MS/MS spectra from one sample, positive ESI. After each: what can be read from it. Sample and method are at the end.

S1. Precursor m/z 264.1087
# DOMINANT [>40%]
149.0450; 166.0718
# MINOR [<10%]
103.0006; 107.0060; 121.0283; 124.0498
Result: Ion C11H14N5O3+, likely [M+H]+ of C11H13N5O3; structure open. Observed at 182 s.
Peak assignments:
121.0283: C7H5O2+
124.0498: C5H6N3O+
149.0450: C6H5N4O+
166.0718: C6H8N5O+ loss of C5H6O2

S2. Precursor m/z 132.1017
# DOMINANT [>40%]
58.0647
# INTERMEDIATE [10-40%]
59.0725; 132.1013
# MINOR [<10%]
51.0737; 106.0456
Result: Ion C6H14NO2+, likely [M+H]+ of C6H13NO2; structure open. Observed at 193 s.
Peak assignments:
58.0647: C3H8N+ loss of C3H6O2
132.1013: C6H14NO2+ (precursor)
Chance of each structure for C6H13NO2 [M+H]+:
12% Alanine betaine, CC(C(=O)[O-])[N+](C)(C)C
88% something else

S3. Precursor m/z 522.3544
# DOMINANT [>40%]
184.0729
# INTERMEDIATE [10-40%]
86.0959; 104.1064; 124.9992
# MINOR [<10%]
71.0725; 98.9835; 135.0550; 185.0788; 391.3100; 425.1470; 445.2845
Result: Fragments are those of a lysophosphatidylcholine. Mass fits LPC 18:1, C26H52NO7P, as [M+H]+. Observed at 214 s.
Peak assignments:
86.0959: C5H12N+
98.9835: H4O4P+
104.1064: C5H14NO+
124.9992: C2H6O4P+
184.0729: C5H15NO4P+

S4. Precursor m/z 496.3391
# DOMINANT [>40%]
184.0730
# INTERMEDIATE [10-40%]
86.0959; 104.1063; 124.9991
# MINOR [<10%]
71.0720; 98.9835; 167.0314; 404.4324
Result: Lipid: LPC 16:0 (C24H50NO7P, [M+H]+). The spectrum gives chain length, not branching or attachment site. Observed at 218 s.
Peak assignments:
86.0959: C5H12N+
98.9835: H4O4P+
104.1063: C5H14NO+
124.9991: C2H6O4P+
184.0730: C5H15NO4P+

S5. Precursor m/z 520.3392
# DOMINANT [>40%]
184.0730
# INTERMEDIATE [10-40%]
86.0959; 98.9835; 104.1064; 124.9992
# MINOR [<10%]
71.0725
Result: Lipid: LPC 18:2 (C26H50NO7P, [M+H]+). The chain is known only by its carbons and double bonds. Observed at 220 s.
Peak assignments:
86.0959: C5H12N+
98.9835: H4O4P+
104.1064: C5H14NO+
124.9992: C2H6O4P+
184.0730: C5H15NO4P+

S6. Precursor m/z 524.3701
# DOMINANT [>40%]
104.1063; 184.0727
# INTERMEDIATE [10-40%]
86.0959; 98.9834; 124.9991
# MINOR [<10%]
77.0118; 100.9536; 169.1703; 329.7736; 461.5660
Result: Level 3: LPC 18:0 | C26H54NO7P | [M+H]+. The spectrum gives chain length, not branching or attachment site. Observed at 233 s.
Peak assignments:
86.0959: C5H12N+
98.9834: H4O4P+
104.1063: C5H14NO+
124.9991: C2H6O4P+
184.0727: C5H15NO4P+

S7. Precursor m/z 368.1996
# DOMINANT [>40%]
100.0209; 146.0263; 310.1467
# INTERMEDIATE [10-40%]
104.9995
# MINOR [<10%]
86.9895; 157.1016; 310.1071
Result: No confident match or formula. Observed at 235 s.

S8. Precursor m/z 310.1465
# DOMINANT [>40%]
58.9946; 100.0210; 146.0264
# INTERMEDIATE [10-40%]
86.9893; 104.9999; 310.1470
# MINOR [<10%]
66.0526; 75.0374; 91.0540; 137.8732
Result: Precursor ion composition C16H24NO3S+; no structure assigned. Co-elutes with S7, which gives this ion as a fragment: possibly formed in the source. Observed at 238 s.
Peak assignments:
58.9946: C2H3S+
86.9893: C3H3OS+
100.0210: C4H6NS+
104.9999: C3H5O2S+
146.0264: C5H8NO2S+
310.1470: C16H24NO3S+ (precursor)

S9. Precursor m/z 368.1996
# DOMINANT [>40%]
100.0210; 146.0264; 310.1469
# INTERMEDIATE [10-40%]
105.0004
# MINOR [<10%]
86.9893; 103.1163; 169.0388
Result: No confident match or formula. Observed at 241 s.

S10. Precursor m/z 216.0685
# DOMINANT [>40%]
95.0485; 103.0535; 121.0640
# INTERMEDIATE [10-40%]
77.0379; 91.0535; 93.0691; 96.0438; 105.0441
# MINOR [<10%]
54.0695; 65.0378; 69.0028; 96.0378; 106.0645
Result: Ion C9H14NO3S+, likely [M+H]+ of C9H13NO3S; structure open. Observed at 244 s.
Peak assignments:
65.0378: C5H5+
77.0379: C6H5+
91.0535: C7H7+
93.0691: C7H9+
95.0485: C6H7O+
96.0438: C5H6NO+
103.0535: C8H7+
106.0645: C7H8N+
121.0640: C8H9O+ loss of CH5NO2S
Chance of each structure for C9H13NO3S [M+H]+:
11% N-[2-(4-hydroxyphenyl)ethyl]methanesulfonamide, CS(=O)(=O)NCCc1ccc(O)cc1
6% N-(4,5,6,7-tetrahydro-1-benzofuran-4-yl)methanesulfonamide, CS(=O)(=O)NC1CCCc2occc21
3% 2-(4-hydroxyphenyl)-N-methylethanesulfonamide, CNS(=O)(=O)CCc1ccc(O)cc1
80% something else

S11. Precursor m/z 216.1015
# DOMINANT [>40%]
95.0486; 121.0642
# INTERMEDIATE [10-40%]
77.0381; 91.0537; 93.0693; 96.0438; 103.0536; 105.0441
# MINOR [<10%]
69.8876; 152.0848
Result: Ion C13H14NO2+, likely [M+H]+ of C13H13NO2; structure open. Observed at 245 s.
Peak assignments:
77.0381: C6H5+
91.0537: C7H7+
93.0693: C7H9+
95.0486: C6H7O+
96.0438: C5H6NO+
103.0536: C8H7+
121.0642: C8H9O+ loss of C5H5NO

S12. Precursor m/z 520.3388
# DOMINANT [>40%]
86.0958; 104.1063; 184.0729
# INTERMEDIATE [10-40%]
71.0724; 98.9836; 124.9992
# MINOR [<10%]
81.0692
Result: lysophosphatidylcholine; LPC 18:2; C26H50NO7P; [M+H]+. Observed at 245 s.
Peak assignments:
86.0958: C5H12N+
98.9836: H4O4P+
104.1063: C5H14NO+
124.9992: C2H6O4P+
184.0729: C5H15NO4P+

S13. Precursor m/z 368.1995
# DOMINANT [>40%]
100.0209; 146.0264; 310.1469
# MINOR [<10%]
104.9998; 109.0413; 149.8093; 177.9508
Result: Not annotated. Observed at 248 s.

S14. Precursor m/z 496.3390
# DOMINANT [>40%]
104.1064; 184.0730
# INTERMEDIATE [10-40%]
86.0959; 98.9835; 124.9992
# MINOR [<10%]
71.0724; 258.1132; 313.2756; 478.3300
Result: lysophosphatidylcholine; LPC 16:0; C24H50NO7P; [M+H]+. Observed at 249 s.
Peak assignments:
86.0959: C5H12N+
98.9835: H4O4P+
104.1064: C5H14NO+
124.9992: C2H6O4P+
184.0730: C5H15NO4P+

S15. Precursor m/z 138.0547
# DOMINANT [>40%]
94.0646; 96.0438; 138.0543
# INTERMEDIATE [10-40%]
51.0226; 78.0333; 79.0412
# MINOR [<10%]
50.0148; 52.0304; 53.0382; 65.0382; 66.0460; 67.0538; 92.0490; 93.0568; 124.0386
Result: Level 3: C7H7NO2 | [M+H]+ | Homarine or isomer | C[n+]1ccccc1C(=O)[O-]. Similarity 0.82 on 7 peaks. Observed at 293 s.
Peak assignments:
53.0382: C4H5+ loss of C3H3NO2
67.0538: C5H7+ loss of C2HNO2
78.0333: C5H4N+ loss of C2H4O2
94.0646: C6H8N+ loss of CO2
96.0438: C5H6NO+ loss of C2H2O
124.0386: C6H6NO2+ loss of CH2
138.0543: C7H8NO2+ (precursor)

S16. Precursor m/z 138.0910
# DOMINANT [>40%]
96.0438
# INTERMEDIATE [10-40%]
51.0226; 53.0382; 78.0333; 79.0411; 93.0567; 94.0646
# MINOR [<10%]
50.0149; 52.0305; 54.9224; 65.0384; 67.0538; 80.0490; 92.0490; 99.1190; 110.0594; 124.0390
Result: Composition C8H12NO+; not identified further. Observed at 302 s.
Peak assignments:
51.0226: C4H3+ loss of C4H9NO
53.0382: C4H5+ loss of C4H7NO
65.0384: C5H5+ loss of C3H7NO
67.0538: C5H7+ loss of C3H5NO
78.0333: C5H4N+ loss of C3H8O
79.0411: C5H5N+•
80.0490: C5H6N+ loss of C3H6O
93.0567: C6H7N+•
94.0646: C6H8N+ loss of C2H4O
96.0438: C5H6NO+ loss of C3H6
Chance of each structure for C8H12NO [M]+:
17% 1-(1-methylpyridin-1-ium-2-yl)ethanol, CC(O)c1cccc[n+]1C
83% something else

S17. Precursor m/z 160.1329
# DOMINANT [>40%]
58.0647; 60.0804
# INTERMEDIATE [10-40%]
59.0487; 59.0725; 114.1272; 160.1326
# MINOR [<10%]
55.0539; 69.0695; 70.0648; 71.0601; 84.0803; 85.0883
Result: Composition C8H18NO2+; not identified further. Observed at 306 s.
Peak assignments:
55.0539: C4H7+
58.0647: C3H8N+
59.0487: C3H7O+
60.0804: C3H10N+
70.0648: C4H8N+ loss of C4H10O2
84.0803: C5H10N+ loss of C3H8O2
114.1272: C7H16N+ loss of CH2O2
160.1326: C8H18NO2+ (precursor)

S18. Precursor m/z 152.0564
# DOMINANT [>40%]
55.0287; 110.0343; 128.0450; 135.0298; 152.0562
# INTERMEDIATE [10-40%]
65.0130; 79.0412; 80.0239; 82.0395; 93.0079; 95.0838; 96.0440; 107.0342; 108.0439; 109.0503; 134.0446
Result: Composition C5H6N5O+; not identified further. Class: Imidazopyrimidines. Observed at 344 s.
Peak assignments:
55.0287: C2H3N2+ loss of C3H3N3O
65.0130: C3HN2+ loss of C2H5N3O
80.0239: C3H2N3+ loss of C2H4N2O
82.0395: C3H4N3+ loss of C2H2N2O
93.0079: C4HN2O+ loss of CH5N3
107.0342: C4H3N4+ loss of CH3NO
109.0503: C4H5N4+ loss of HNCO
110.0343: C4H4N3O+ loss of CH2N2
134.0446: C5H4N5+ loss of H2O
135.0298: C5H3N4O+ loss of NH3
152.0562: C5H6N5O+ (precursor)

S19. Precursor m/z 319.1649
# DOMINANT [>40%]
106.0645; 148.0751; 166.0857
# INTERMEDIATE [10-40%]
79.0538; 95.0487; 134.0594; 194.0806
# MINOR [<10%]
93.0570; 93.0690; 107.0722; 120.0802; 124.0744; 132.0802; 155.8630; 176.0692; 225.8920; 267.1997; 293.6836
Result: Ion C17H23N2O4+, likely [M+H]+ of C17H22N2O4; structure open. Observed at 353 s.
Peak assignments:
79.0538: C6H7+
93.0690: C7H9+
95.0487: C6H7O+
106.0645: C7H8N+
120.0802: C8H10N+
124.0744: C7H10NO+
132.0802: C9H10N+
134.0594: C8H8NO+
148.0751: C9H10NO+
166.0857: C9H12NO2+
176.0692: C10H10NO2+
194.0806: C10H12NO3+

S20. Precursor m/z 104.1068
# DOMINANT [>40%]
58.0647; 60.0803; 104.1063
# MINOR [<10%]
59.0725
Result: Best structure, with high confidence: Choline, C[N+](C)(C)CCO (C5H14NO, [M]+). Observed at 375 s.
Peak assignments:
58.0647: C3H8N+ dimethyliminium
60.0803: C3H10N+ protonated trimethylamine
104.1063: C5H14NO+ (precursor)
Chance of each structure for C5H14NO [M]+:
92% Choline, C[N+](C)(C)CCO
8% something else

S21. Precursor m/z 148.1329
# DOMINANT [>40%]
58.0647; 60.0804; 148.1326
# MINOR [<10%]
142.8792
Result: Ion C7H18NO2+, likely [M+H]+ of C7H17NO2; structure open. Observed at 379 s.
Peak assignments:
58.0647: C3H8N+ loss of C4H10O2
60.0804: C3H10N+ loss of C4H8O2
148.1326: C7H18NO2+ (precursor)

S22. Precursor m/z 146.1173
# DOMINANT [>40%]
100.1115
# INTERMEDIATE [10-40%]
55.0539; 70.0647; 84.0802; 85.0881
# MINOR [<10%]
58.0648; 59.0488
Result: Composition C7H16NO2+; not identified further. Observed at 385 s.
Peak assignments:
55.0539: C4H7+ loss of C3H9NO2
58.0648: C3H8N+ loss of C4H8O2
59.0488: C3H7O+ loss of C4H9NO
70.0647: C4H8N+ loss of C3H8O2
84.0802: C5H10N+ loss of C2H6O2
100.1115: C6H14N+ loss of CH2O2

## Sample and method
Mass spectrometer: Orbitrap ID-X
Run details: run type: pooled QC; method: MS2 acquisition, positive mode, Orbitrap ID-X
Dataset: Cold Spring Harbor metabolomics course Fecal,cecal,embryo mouse data
